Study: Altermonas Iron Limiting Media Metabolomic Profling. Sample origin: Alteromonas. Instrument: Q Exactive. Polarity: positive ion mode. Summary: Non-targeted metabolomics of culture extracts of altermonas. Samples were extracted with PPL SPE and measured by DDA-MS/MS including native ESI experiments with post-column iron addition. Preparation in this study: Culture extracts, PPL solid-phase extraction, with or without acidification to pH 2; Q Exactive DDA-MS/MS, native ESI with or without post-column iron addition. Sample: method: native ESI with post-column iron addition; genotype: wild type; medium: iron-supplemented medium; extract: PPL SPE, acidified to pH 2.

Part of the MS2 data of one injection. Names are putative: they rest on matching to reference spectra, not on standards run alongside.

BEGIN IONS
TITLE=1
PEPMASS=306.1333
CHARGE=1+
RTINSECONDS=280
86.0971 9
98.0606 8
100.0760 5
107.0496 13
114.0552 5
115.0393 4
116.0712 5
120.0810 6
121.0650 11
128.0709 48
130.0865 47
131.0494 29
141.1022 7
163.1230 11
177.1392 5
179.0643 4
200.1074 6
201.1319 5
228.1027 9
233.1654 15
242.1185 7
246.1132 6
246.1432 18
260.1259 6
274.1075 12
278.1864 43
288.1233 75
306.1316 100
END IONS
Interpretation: No confident match or formula.

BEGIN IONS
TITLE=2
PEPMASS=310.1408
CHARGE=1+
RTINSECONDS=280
86.0970 10 C5H12N+
94.0293 11 C5H4NO+
128.1072 5 C7H14NO+
140.0344 15 C6H6NO3+
151.0504 100 C7H7N2O2+
151.0866 21 C8H11N2O+
179.0453 88 C8H7N2O3+
179.0802 8
278.1365 12
END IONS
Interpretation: Likely formula C14H19N3O5 ([M+H]+, ion C14H20N3O5+). Class: Carboxylic acids and derivatives.
Ranked candidates for C14H19N3O5 [M+H]+: CC(C)CC(NC(=O)CNC(=O)c1ncccc1O)C(=O)O (in silico) 0.17; CC(C)CC(NC(=O)CNC(=O)c1cccc(=O)[nH]1)C(=O)O (in silico) 0.03; other 0.80

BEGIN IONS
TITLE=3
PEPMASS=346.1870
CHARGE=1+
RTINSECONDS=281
84.0451 11 C4H6NO+
85.0654 8 C5H9O+
86.0971 100 C5H12N+
99.0445 13 C5H7O2+
118.0415 6
118.0866 51 C5H12NO2+
123.0444 8 C7H7O2+
123.0806 7 C8H11O+
130.0500 8 C5H8NO3+
132.1021 44 C6H14NO2+
137.0600 22 C8H9O2+
142.1231 5 C8H16NO+
148.0609 7 C5H10NO4+
151.0755 51 C9H11O2+
153.0912 6 C9H13O2+
165.0912 72 C10H13O2+
169.0864 7 C9H13O3+
170.1177 9 C9H16NO2+
184.1334 34 C10H18NO2+
193.0858 6
197.0811 12 C10H13O4+
211.0962 10 C11H15O4+
264.1596 33 C15H22NO3+ (CH6O4 lost)
282.1692 8 C15H24NO4+ (CH2O2 + H2O lost)
300.1804 19 C15H26NO5+ (CH2O2 lost)
305.1501 11
310.1646 24 C16H24NO5+ (2 H2O lost)
328.1743 10 C16H26NO6+ (H2O lost)
END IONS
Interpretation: Likely formula C16H27NO7 ([M+H]+, ion C16H28NO7+). Class: Carboxylic acids and derivatives.

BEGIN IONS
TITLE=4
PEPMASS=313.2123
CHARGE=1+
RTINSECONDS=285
116.0709 11 C5H10NO2+
126.0915 7 C7H12NO+
138.0550 6 C7H8NO2+
154.0863 34 C8H12NO2+
154.1225 11 C9H16NO+
164.0707 10 C9H10NO2+
168.1020 25 C9H14NO2+
168.1384 24 C10H18NO+
182.0814 17 C9H12NO3+
182.1175 11 C10H16NO2+
196.1333 100 C11H18NO2+
253.1548 10 C13H21N2O3+ (C3H8O lost)
313.2113 6 precursor
END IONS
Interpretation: Likely formula C16H28N2O4 ([M+H]+, ion C16H29N2O4+).

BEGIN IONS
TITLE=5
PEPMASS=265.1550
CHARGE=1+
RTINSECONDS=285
120.0811 13 C8H10N+
137.1076 1 C8H13N2+
139.0867 4 C7H11N2O+
149.1071 1 C9H13N2+
150.0915 2 C9H12NO+
155.0939 1
165.1022 2 C9H13N2O+
165.1151 5 C10H15NO+•
166.0866 1 C9H12NO2+ (C5H9NO lost)
177.1023 3 C10H13N2O+ (C4H8O2 lost)
178.1101 1
179.1180 3 C10H15N2O+ (C4H6O2 lost)
180.1259 2 C10H16N2O+•
181.1337 12 C10H17N2O+ (C4H4O2 lost)
191.1544 7 C12H19N2+ (C2H2O3 lost)
193.1702 1 C12H21N2+ (C2O3 lost)
201.1024 3 C12H13N2O+ (C2H8O2 lost)
204.1253 1
205.0974 1 C11H13N2O2+ (C3H8O lost)
205.1343 1 C12H17N2O+ (C2H4O2 lost)
219.1142 6
219.1492 16 C13H19N2O+ (CH2O2 lost)
221.1650 11 C13H21N2O+ (CO2 lost)
222.0994 2 C11H14N2O3+•
223.1079 4 C11H15N2O3+ (C3H6 lost)
237.1597 2 C13H21N2O2+ (CO lost)
247.1445 5 C14H19N2O2+ (H2O lost)
265.1549 100 precursor
END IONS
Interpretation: Composition C14H21N2O3+; not identified further.

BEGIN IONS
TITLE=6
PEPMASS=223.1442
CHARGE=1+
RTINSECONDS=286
130.0500 16
163.0867 5 C9H11N2O+ (C3H8O lost)
163.1230 100 C10H15N2+ (C2H4O2 lost)
181.0970 5 C9H13N2O2+ (C3H6 lost)
191.1179 67 C11H15N2O+ (CH4O lost)
195.1128 27 C10H15N2O2+ (C2H4 lost)
223.1441 79 precursor
END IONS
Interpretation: Composition C12H19N2O2+; not identified further.

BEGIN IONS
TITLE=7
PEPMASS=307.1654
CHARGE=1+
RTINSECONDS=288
86.0970 8 C5H12N+
120.0811 100 C8H10N+
166.0864 22 C9H12NO2+
180.1020 15 C10H14NO2+
END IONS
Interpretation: Likely formula C16H22N2O4 ([M+H]+, ion C16H23N2O4+). Class: Carboxylic acids and derivatives.

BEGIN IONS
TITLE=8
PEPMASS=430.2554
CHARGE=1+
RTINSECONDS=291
98.0969 6 C6H12N+
118.0865 5 C5H12NO2+
126.0915 9 C7H12NO+
140.1070 5 C8H14NO+
144.1019 12 C7H14NO2+
155.1179 12 C8H15N2O+
158.0812 5 C7H12NO3+
195.1492 5 C11H19N2O+
197.1650 4 C11H21N2O+
201.1233 6 C9H17N2O3+
225.1597 17 C12H21N2O2+
227.1390 7 C11H19N2O3+
239.1754 10 C13H23N2O2+
241.1546 9 C12H21N2O3+
271.1652 100 C13H23N2O4+
285.1808 62 C14H25N2O4+
299.1601 4 C14H23N2O5+
430.2551 11 precursor
END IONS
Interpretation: Likely formula C20H35N3O7 ([M+H]+, ion C20H36N3O7+). Class: Carboxylic acids and derivatives.

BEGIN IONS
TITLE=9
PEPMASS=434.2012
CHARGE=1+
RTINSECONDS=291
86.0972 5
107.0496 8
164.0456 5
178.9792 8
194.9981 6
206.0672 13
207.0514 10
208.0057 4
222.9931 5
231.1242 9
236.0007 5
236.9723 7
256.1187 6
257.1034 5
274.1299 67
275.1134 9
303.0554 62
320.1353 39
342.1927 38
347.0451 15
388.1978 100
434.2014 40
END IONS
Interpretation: Unknown.

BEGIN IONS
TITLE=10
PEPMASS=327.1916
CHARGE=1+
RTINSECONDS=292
84.0450 15 C4H6NO+
86.0970 37 C5H12N+
99.0446 7 C5H7O2+
114.0553 8 C5H8NO2+
124.1124 5 C8H14N+
128.1072 9 C7H14NO+
132.1021 10 C6H14NO2+
150.0914 15 C9H12NO+
152.1070 15 C9H14NO+
168.1020 43 C9H14NO2+
170.1177 100 C9H16NO2+
178.0864 16 C10H12NO2+
182.1177 27 C10H16NO2+
196.0968 9 C10H14NO3+
196.1333 12 C11H18NO2+
198.8543 6
200.8510 6
213.1235 10 C10H17N2O3+
225.1239 5 C11H17N2O3+
262.8072 16
280.8179 23
281.1861 48 C15H25N2O3+ (CH2O2 lost)
303.8338 11
309.1820 8 C16H25N2O4+ (H2O lost)
327.1920 37 precursor
END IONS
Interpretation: Likely formula C16H26N2O5 ([M+H]+, ion C16H27N2O5+). Class: Carboxylic acids and derivatives.

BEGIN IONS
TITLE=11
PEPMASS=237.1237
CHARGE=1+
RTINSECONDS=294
94.0292 9 C5H4NO+
123.0555 19 C6H7N2O+
149.0346 26 C7H5N2O2+ (C5H12O lost)
163.0502 100 C8H7N2O2+ (C4H10O lost)
178.0499 17 C9H8NO3+ (C3H9N lost)
191.1179 23 C11H15N2O+ (CH2O2 lost)
205.0972 29 C11H13N2O2+ (CH4O lost)
237.1235 20 precursor
END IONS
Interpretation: Composition C12H17N2O3+; not identified further. Class: Carboxylic acids and derivatives.

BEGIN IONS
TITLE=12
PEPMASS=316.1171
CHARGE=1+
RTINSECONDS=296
91.0547 6 C7H7+
128.0623 11 C10H8+•
130.0501 7 C5H8NO3+
131.0857 51 C10H11+
141.0700 7 C11H9+
143.0857 5 C11H11+
159.0806 36 C11H11O+
187.0755 100 C12H11O2+
270.1126 4 C16H16NO3+ (CH2O2 lost)
316.1157 35 precursor
END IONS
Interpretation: Composition C17H18NO5+; not identified further. Class: Carboxylic acids and derivatives.

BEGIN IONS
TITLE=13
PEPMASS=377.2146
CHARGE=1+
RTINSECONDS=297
163.0727 36 C6H7N6+
177.0884 100 C7H9N6+
207.0990 76 C8H11N6O+
239.1250 10 C8H19N2O6+
253.1408 5 C9H21N2O6+
269.1357 14
283.1513 22 C11H19N6O3+ (C3H10O3 lost)
END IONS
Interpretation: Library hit: COCN(CO)c1nc(N(COC)COC)nc(N(COC)COC)n1; C14H28N6O6; [M+H]+.

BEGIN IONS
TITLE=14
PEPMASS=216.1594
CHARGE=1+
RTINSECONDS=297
86.0970 100 C5H12N+
146.1175 39 C7H16NO2+ (C4H6O lost)
151.9375 5
156.1383 33 C9H18NO+ (C2H4O2 lost)
184.1332 7 C10H18NO2+ (CH4O lost)
END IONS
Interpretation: Likely formula C11H21NO3 ([M+H]+, ion C11H22NO3+). Class: Carboxylic acids and derivatives.

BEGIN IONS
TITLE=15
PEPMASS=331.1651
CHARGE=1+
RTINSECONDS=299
110.0968 6 C7H12N+
120.0811 10 C8H10N+
138.0915 55 C8H12NO+
140.1070 19 C8H14NO+
166.0863 9 C9H12NO2+
186.0915 100 C12H12NO+
232.0969 14 C13H14NO3+ (C5H9NO lost)
285.1599 8 C17H21N2O2+ (CH2O2 lost)
331.1653 20 precursor
END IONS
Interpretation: Composition C18H23N2O4+; not identified further. Class: Carboxylic acids and derivatives.

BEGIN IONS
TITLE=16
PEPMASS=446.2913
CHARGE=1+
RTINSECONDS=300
76.0400 8 C2H6NO2+
157.1013 6 C12H13+
158.0817 5 C7H12NO3+
183.1171 5 C14H15+
197.1326 5 C15H17+
199.1483 11 C15H19+
209.1326 21 C16H17+
211.1482 6 C16H19+
212.1074 5
223.1486 6 C17H19+
225.1633 7 C17H21+
227.1431 28 C16H19O+
235.1483 19 C18H19+
241.1578 4
249.1646 5
253.1587 20
261.1641 5
275.1793 5
291.2110 5
307.2426 5 C23H31+
317.2266 49 C24H29+
328.1905 5
335.2371 100 C24H31O+
353.2479 22 C24H33O2+ (C2H7NO3 lost)
371.2588 8
410.2693 31 C26H36NO3+ (2 H2O lost)
428.2801 31 C26H38NO4+ (H2O lost)
446.2909 26 precursor
END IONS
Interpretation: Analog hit: glycocholic acid | CC(CCC(=O)NCC(=O)O)C1CCC2C3C(O)CC4CC(O)CCC4(C)C3CC(O)C12C | [M+H-H2O]+ | delta -2.0157 | -H2. 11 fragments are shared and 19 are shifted. That gives C26H40NO5+. The scaffold is a hypothesis.

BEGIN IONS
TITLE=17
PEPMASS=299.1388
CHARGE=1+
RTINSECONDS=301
154.0652 15 C11H8N+
172.0758 100 C11H10NO+
200.0708 67 C12H10NO2+ (C5H9NO lost)
235.1233 5 C16H15N2+ (CH2O2 + H2O lost)
253.1338 91 C16H17N2O+ (CH2O2 lost)
299.1390 52 precursor
END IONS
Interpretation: Likely formula C17H18N2O3 ([M+H]+, ion C17H19N2O3+). Class: Carboxylic acids and derivatives.
Ranked candidates for C17H18N2O3 [M+H]+: CC(C)C(NC(=O)c1cccc(-c2ccccc2)n1)C(=O)O (in silico) 0.13; other 0.87

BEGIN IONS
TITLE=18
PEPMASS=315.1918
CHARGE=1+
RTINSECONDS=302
86.0971 18 C5H12N+
118.0866 100 C5H12NO2+
142.0322 9
170.0269 4
170.1177 44 C9H16NO2+
200.0133 9
255.1155 5
259.0265 8
274.0498 15
292.0604 10
END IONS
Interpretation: Likely formula C15H26N2O5 ([M+H]+, ion C15H27N2O5+). Class: Carboxylic acids and derivatives.

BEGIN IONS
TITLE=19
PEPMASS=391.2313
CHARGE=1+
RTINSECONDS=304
149.0235 5
177.0885 100 C7H9N6+
184.0971 6
207.0991 63 C8H11N6O+
283.1515 26
END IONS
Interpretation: Putatively Hexa(methoxymethyl)melamine (C15H30N6O6, [M+H]+): COCN(COC)c1nc(N(COC)COC)nc(N(COC)COC)n1 No standard was run, so an isomer is possible. Belongs to Organic nitrogen compounds / Organonitrogen compounds.

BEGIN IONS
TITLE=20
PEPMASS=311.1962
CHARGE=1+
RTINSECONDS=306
86.0970 31 C5H12N+
96.0451 5 C5H6NO+
98.0605 7 C5H8NO+
110.0604 9 C6H8NO+
124.1123 6 C8H14N+
132.1021 4 C6H14NO2+
152.1071 100 C9H14NO+
154.1228 14 C9H16NO+
166.1228 51 C10H16NO+
168.1386 6 C10H18NO+
170.1177 12 C9H16NO2+
180.0659 7 C9H10NO3+
180.1020 14 C10H14NO2+
184.1332 8 C10H18NO2+
194.1174 8 C11H16NO2+
198.1127 14 C10H16NO3+
212.1284 14 C11H18NO3+ (C5H9NO lost)
235.1445 5 C13H19N2O2+ (C3H8O2 lost)
265.1917 5 C15H25N2O2+ (CH2O2 lost)
267.1701 5 C14H23N2O3+ (C2H4O lost)
270.1577 8
279.1346 11
279.1708 5 C15H23N2O3+ (CH4O lost)
293.1859 12 C16H25N2O3+ (H2O lost)
311.1967 54 precursor
END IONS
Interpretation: Composition C16H27N2O4+; not identified further. Class: Carboxylic acids and derivatives.

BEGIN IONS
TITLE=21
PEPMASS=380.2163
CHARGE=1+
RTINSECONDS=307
84.0814 12 C5H10N+
86.0970 8 C5H12N+
120.0811 6 C8H10N+
128.0709 18 C6H10NO2+
130.0865 12 C6H12NO2+
137.0708 7 C7H9N2O+
179.1181 21 C10H15N2O+
193.1338 73 C11H17N2O+
207.1131 48 C11H15N2O2+
221.1286 100 C12H17N2O2+
235.1079 13 C12H15N2O3+
249.1236 20 C13H17N2O3+
275.1397 6 C15H19N2O3+
279.1710 4 C15H23N2O3+
320.1956 5
334.2126 4 C18H28N3O3+ (CH2O2 lost)
335.1608 4 C17H23N2O5+ (C2H7N lost)
END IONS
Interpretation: Composition C19H30N3O5+; not identified further.

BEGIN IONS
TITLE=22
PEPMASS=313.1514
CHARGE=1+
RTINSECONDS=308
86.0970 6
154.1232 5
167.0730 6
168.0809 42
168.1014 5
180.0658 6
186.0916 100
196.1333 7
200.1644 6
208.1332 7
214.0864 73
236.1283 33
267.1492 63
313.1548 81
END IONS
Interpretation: Unassigned.
